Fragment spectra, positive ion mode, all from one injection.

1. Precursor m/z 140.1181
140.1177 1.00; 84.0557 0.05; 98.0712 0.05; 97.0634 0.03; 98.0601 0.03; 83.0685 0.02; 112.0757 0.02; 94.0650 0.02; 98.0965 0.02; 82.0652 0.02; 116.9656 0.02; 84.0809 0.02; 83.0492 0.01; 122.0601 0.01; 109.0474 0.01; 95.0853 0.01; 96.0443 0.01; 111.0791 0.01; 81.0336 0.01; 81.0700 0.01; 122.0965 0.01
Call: C7H14N3+; most likely C7H13N3 as [M+H]+. No structure assigned. Confidence 0.96. tR 1.5 min.
Assigned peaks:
- m/z 140.1177 C7H14N3+ (precursor)
- m/z 98.0965 C6H12N+
- m/z 98.0712 C4H8N3+
- m/z 94.0650 C6H8N+
- m/z 84.0809 C5H10N+
- m/z 84.0557 C3H6N3+
- m/z 82.0652 C5H8N+
- m/z 81.0700 C6H9+

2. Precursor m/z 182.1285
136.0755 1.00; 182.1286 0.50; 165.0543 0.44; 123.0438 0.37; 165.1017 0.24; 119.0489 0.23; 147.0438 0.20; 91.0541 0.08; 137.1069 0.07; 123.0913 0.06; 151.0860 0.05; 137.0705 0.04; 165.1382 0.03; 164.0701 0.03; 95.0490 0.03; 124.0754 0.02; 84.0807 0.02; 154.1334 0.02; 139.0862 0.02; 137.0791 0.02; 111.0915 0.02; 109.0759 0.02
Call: Ion formula C9H16N3O+; adduct and structure open. Confidence 0.95. tR 0.4 min.
Assigned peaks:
- m/z 182.1286 C9H16N3O+ (precursor)
- m/z 165.1017 C9H13N2O+
- m/z 151.0860 C8H11N2O+
- m/z 137.1069 C8H13N2+
- m/z 136.0755 C8H10NO+
- m/z 123.0913 C7H11N2+
- m/z 91.0541 C7H7+

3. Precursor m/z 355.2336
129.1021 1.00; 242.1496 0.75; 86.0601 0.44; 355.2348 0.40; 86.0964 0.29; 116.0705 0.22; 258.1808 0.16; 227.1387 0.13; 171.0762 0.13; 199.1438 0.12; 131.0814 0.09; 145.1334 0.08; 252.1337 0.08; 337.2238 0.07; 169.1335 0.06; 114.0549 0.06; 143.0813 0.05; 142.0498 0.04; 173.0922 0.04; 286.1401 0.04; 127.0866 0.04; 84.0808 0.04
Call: C17H31N4O4+; most likely C17H30N4O4 as [M+H]+. No structure assigned. Likely class: Carboxylic acids and derivatives. Confidence 0.84. tR 1.6 min.
Assigned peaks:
- m/z 355.2348 C17H31N4O4+ (precursor)
- m/z 337.2238 C17H29N4O3+
- m/z 258.1808 C12H24N3O3+
- m/z 252.1337 C12H18N3O3+
- m/z 242.1496 C11H20N3O3+
- m/z 227.1387 C11H19N2O3+
- m/z 199.1438 C10H19N2O2+
- m/z 173.0922 C7H13N2O3+
- m/z 171.0762 C7H11N2O3+
- m/z 169.1335 C9H17N2O+
- m/z 145.1334 C7H17N2O+
- m/z 143.0813 C6H11N2O2+
- m/z 142.0498 C6H8NO3+
- m/z 131.0814 C5H11N2O2+
- m/z 129.1021 C6H13N2O+
- m/z 127.0866 C6H11N2O+
- m/z 116.0705 C5H10NO2+
- m/z 114.0549 C5H8NO2+
- m/z 86.0964 C5H12N+
- m/z 86.0601 C4H8NO+

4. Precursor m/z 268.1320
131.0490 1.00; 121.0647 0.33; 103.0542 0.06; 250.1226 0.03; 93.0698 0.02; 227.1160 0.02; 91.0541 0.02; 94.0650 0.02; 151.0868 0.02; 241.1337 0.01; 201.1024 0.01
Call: Ion formula C17H18NO2+; adduct and structure open. Likely class: Cinnamic acids and derivatives. Confidence 1.00. tR 3.4 min.
Assigned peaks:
- m/z 131.0490 C9H7O+
- m/z 121.0647 C8H9O+
- m/z 103.0542 C8H7+

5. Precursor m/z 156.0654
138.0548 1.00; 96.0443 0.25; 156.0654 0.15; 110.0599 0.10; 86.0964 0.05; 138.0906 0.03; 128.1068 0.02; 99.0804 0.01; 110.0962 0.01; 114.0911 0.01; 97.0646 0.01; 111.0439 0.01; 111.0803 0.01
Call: C7H10NO3+; most likely C7H9NO3 as [M+H]+. No structure assigned. Confidence 0.96. tR 1.5 min.
Assigned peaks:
- m/z 156.0654 C7H10NO3+ (precursor)
- m/z 138.0548 C7H8NO2+
- m/z 110.0599 C6H8NO+
- m/z 96.0443 C5H6NO+
Ranked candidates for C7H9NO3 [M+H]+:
- 3-(5-oxo-1,2-dihydropyrrol-4-yl)propanoic acid, O=C(O)CCC1=CCNC1=O, p=0.21
- 3-(5-methyl-1,3-oxazol-4-yl)propanoic acid, Cc1ocnc1CCC(=O)O, p=0.05
- other, p=0.74

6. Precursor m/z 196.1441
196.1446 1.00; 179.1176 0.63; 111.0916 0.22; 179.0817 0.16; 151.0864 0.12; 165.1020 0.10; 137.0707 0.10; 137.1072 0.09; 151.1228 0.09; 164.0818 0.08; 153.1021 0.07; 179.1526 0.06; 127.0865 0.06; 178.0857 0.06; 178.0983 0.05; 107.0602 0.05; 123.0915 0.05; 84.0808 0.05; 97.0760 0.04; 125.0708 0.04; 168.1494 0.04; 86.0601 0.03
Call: Ion formula C10H18N3O+; adduct and structure open. Confidence 0.95. tR 0.5 min.
Assigned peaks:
- m/z 196.1446 C10H18N3O+ (precursor)
- m/z 179.1176 C10H15N2O+
- m/z 168.1494 C9H18N3+
- m/z 165.1020 C9H13N2O+
- m/z 153.1021 C8H13N2O+
- m/z 151.1228 C9H15N2+
- m/z 151.0864 C8H11N2O+
- m/z 137.1072 C8H13N2+
- m/z 137.0707 C7H9N2O+
- m/z 127.0865 C6H11N2O+
- m/z 125.0708 C6H9N2O+
- m/z 123.0915 C7H11N2+
- m/z 111.0916 C6H11N2+
- m/z 107.0602 C6H7N2+
- m/z 97.0760 C5H9N2+
- m/z 86.0601 C4H8NO+
- m/z 84.0808 C5H10N+

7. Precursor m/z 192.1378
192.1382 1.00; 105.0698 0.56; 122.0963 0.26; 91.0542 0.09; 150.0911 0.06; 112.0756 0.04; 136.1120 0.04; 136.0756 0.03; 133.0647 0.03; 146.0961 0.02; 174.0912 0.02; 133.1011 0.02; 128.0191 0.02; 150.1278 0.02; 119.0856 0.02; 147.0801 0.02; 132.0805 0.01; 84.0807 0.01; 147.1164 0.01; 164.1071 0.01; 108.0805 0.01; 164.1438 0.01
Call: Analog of C3 1 N-Acyl 2-phenylethylamine (C=CC(=O)NCCc1ccccc1); mass difference +16.0313, +CH4. Likely C12H17NO, observed as [M+H]+. The link is tentative. tR 3.2 min.
Assigned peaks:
- m/z 192.1382 C12H18NO+ (precursor)
- m/z 164.1438 C11H18N+
- m/z 164.1071 C10H14NO+
- m/z 150.1278 C10H16N+
- m/z 150.0911 C9H12NO+
- m/z 147.1164 C11H15+
- m/z 147.0801 C10H11O+
- m/z 136.1120 C9H14N+
- m/z 133.1011 C10H13+
- m/z 132.0805 C9H10N+
- m/z 122.0963 C8H12N+
- m/z 119.0856 C9H11+
- m/z 105.0698 C8H9+
- m/z 91.0542 C7H7+

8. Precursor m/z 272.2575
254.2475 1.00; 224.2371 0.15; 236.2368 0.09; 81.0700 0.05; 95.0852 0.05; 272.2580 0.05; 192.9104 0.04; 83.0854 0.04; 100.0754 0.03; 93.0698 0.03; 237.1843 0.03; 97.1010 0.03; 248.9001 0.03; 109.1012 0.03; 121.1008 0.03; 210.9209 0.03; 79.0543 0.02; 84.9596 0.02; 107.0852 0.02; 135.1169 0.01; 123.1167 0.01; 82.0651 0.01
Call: Level 3: related to the [M+H]+ ion of 1-(hydroxyamino)pentadecan-2-ol, CCCCCCCCCCCCCC(O)CNO, with +C (+12.0000 Da). Likely C16H33NO2, observed as [M+H]+. Treat the relationship as a lead only. tR 4.2 min.
Assigned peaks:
- m/z 272.2580 C16H34NO2+ (precursor)
- m/z 254.2475 C16H32NO+
- m/z 236.2368 C16H30N+
- m/z 224.2371 C15H30N+
- m/z 123.1167 C9H15+
- m/z 121.1008 C9H13+
- m/z 109.1012 C8H13+
- m/z 107.0852 C8H11+
- m/z 97.1010 C7H13+
- m/z 95.0852 C7H11+
- m/z 93.0698 C7H9+
- m/z 83.0854 C6H11+
- m/z 82.0651 C5H8N+
- m/z 81.0700 C6H9+
- m/z 79.0543 C6H7+

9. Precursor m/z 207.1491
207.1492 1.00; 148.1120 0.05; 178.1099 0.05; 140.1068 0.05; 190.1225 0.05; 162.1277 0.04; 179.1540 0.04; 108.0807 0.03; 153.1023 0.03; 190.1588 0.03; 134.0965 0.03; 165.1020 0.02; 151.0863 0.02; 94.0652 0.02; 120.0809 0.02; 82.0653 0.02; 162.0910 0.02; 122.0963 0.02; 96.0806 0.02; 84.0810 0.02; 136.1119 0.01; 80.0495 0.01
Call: C12H19N2O+; most likely C12H18N2O as [M+H]+. No structure assigned. Confidence 0.73. tR 3.0 min.
Assigned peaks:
- m/z 207.1492 C12H19N2O+ (precursor)
- m/z 190.1225 C12H16NO+
- m/z 179.1540 C11H19N2+
- m/z 178.1099 C10H14N2O+•
- m/z 165.1020 C9H13N2O+
- m/z 162.1277 C11H16N+
- m/z 162.0910 C10H12NO+
- m/z 153.1023 C8H13N2O+
- m/z 151.0863 C8H11N2O+
- m/z 148.1120 C10H14N+
- m/z 140.1068 C8H14NO+
- m/z 136.1119 C9H14N+
- m/z 134.0965 C9H12N+
- m/z 122.0963 C8H12N+
- m/z 120.0809 C8H10N+
- m/z 108.0807 C7H10N+
- m/z 96.0806 C6H10N+
- m/z 94.0652 C6H8N+
- m/z 84.0810 C5H10N+
- m/z 82.0653 C5H8N+
- m/z 80.0495 C5H6N+

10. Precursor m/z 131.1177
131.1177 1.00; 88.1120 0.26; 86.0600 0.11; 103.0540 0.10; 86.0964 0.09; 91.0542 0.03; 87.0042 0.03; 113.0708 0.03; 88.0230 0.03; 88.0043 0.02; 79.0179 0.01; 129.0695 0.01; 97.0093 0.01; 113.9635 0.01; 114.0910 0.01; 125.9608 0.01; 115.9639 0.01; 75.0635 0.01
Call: C6H15N2O+; most likely C6H14N2O as [M+H]+. No structure assigned. Likely class: Organic carbonic acids and derivatives. Confidence 0.97. tR 1.9 min.
Assigned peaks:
- m/z 131.1177 C6H15N2O+ (precursor)
- m/z 88.1120 C5H14N+
- m/z 86.0964 C5H12N+
- m/z 86.0600 C4H8NO+

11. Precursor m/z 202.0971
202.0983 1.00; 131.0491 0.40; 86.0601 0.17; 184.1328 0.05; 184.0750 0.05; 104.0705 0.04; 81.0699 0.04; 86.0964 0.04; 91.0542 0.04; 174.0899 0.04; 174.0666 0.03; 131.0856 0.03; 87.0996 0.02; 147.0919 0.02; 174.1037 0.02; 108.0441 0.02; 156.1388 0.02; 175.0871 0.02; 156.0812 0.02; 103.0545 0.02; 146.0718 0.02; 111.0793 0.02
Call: Ion formula C11H12N3O+; adduct and structure open. Confidence 0.93. tR 2.4 min.
Assigned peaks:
- m/z 202.0983 C11H12N3O+ (precursor)
- m/z 175.0871 C10H11N2O+
- m/z 174.0666 C9H8N3O+
- m/z 147.0919 C9H11N2+
- m/z 146.0718 C8H8N3+
- m/z 131.0856 C10H11+
- m/z 131.0491 C9H7O+
- m/z 108.0441 C6H6NO+
- m/z 103.0545 C8H7+
- m/z 91.0542 C7H7+
- m/z 86.0601 C4H8NO+
- m/z 81.0699 C6H9+

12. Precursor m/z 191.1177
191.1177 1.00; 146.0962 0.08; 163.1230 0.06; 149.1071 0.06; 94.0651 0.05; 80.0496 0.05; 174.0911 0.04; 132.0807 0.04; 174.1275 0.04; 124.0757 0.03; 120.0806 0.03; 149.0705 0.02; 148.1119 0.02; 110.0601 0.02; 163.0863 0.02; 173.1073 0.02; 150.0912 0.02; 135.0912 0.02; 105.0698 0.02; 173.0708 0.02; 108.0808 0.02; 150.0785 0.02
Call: Ion formula C11H15N2O+; adduct and structure open. Confidence 0.94. tR 2.4 min.
Assigned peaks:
- m/z 191.1177 C11H15N2O+ (precursor)
- m/z 174.0911 C11H12NO+
- m/z 173.1073 C11H13N2+
- m/z 163.1230 C10H15N2+
- m/z 163.0863 C9H11N2O+
- m/z 150.0912 C9H12NO+
- m/z 150.0785 C8H10N2O+•
- m/z 149.1071 C9H13N2+
- m/z 149.0705 C8H9N2O+
- m/z 148.1119 C10H14N+
- m/z 146.0962 C10H12N+
- m/z 135.0912 C8H11N2+
- m/z 132.0807 C9H10N+
- m/z 124.0757 C7H10NO+
- m/z 120.0806 C8H10N+
- m/z 110.0601 C6H8NO+
- m/z 108.0808 C7H10N+
- m/z 105.0698 C8H9+
- m/z 94.0651 C6H8N+
- m/z 80.0496 C5H6N+

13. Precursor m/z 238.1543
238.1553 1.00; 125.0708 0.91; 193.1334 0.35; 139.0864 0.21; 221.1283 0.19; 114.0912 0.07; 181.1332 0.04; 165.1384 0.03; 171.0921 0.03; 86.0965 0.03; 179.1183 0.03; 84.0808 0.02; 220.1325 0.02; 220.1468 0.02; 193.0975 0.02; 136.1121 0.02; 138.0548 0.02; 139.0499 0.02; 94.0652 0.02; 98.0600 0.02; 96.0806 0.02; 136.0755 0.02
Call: C12H20N3O2+; most likely C12H19N3O2 as [M+H]+. No structure assigned. Confidence 0.83. tR 2.5 min.
Assigned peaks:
- m/z 238.1553 C12H20N3O2+ (precursor)
- m/z 221.1283 C12H17N2O2+
- m/z 193.1334 C11H17N2O+
- m/z 181.1332 C10H17N2O+
- m/z 139.0864 C7H11N2O+
- m/z 125.0708 C6H9N2O+
- m/z 114.0912 C6H12NO+

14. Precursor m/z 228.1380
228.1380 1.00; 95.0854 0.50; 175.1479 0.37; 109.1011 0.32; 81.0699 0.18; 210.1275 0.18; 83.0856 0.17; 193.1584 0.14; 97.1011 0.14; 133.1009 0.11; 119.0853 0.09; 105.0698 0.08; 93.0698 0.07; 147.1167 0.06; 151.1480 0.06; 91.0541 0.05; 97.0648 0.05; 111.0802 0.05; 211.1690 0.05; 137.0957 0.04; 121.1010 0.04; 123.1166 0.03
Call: Ion formula C15H18NO+; adduct and structure open. Confidence 0.97. tR 3.7 min.
Assigned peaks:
- m/z 228.1380 C15H18NO+ (precursor)
- m/z 210.1275 C15H16N+
- m/z 147.1167 C11H15+
- m/z 137.0957 C9H13O+
- m/z 133.1009 C10H13+
- m/z 123.1166 C9H15+
- m/z 121.1010 C9H13+
- m/z 119.0853 C9H11+
- m/z 111.0802 C7H11O+
- m/z 109.1011 C8H13+
- m/z 105.0698 C8H9+
- m/z 97.1011 C7H13+
- m/z 97.0648 C6H9O+
- m/z 95.0854 C7H11+
- m/z 93.0698 C7H9+
- m/z 91.0541 C7H7+
- m/z 83.0856 C6H11+
- m/z 81.0699 C6H9+

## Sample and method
Source: Homo sapiens
MS platform: Q Exactive
Study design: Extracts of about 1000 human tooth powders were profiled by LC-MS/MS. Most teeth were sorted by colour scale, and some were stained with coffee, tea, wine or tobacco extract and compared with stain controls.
Extract: methanol-water (1:1)
Material: tooth powder
Method: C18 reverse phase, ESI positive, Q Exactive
Clinical group: no disease reported
Dataset: phase2 1000 teeth
